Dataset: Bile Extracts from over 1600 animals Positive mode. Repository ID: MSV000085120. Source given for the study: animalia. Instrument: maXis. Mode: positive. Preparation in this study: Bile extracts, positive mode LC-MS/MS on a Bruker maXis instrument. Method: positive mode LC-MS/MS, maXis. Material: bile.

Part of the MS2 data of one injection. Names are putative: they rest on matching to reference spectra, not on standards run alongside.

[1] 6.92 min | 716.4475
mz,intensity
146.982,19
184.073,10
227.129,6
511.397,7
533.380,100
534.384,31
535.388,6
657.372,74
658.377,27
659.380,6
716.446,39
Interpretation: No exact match. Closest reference: PC 21:1;O2 ([M+Na]+ 632.3534), shifted by +84.0939 (+C6H12). So [M+Na]+ of C35H68NO10P. Suggests C6H12 more (longer chain). The formula is firmer than the structure.
Peak assignments: 146.982 C2H5NaO4P+ | 657.372 C32H59NaO10P+ (C3H9N lost) | 716.446 C35H68NNaO10P+ precursor

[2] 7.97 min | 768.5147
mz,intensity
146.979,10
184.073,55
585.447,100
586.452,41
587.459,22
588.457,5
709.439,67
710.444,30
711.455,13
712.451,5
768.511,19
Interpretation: Formula C40H76NO9P ([M+Na]+), rings plus double bonds: 4. No structure assigned.
Peak assignments: 709.439 C37H67NaO9P+ (C3H9N lost) | 711.455 C37H69NaO9P+ (C3H7N lost) | 768.511 C40H76NNaO9P+ precursor

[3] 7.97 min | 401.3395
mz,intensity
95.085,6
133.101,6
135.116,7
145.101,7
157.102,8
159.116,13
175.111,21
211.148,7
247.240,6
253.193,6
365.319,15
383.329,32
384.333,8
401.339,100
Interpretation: Ion formula C27H45O2+; adduct and structure open. Estimated probability 1.00.
Peak assignments: 95.085 C7H11+ | 133.101 C10H13+ | 135.116 C10H15+ | 145.101 C11H13+ | 157.102 C12H13+ | 159.116 C12H15+ | 175.111 C12H15O+ | 211.148 C16H19+ | 247.240 C18H31+ | 365.319 C27H41+ (2 H2O lost) | 383.329 C27H43O+ (H2O lost) | 401.339 C27H45O2+ precursor

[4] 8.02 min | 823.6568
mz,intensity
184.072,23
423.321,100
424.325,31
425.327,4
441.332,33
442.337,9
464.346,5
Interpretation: Ion formula C54H88NaO4+; adduct and structure open. Likely class: Steroids and steroid derivatives. Estimated probability 0.94.

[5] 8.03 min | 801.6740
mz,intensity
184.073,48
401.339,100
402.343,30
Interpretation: Level 3: C27H44O2 | [2M+H]+ | 7-alpha-hydroxy-4-cholesten-3-one or isomer | C1CC(C(C)CCCC(C)C)C2(C)CCC3C(C(O)CC4=CC(=O)CCC43C)C12.
Peak assignments: 401.339 C27H45O2+
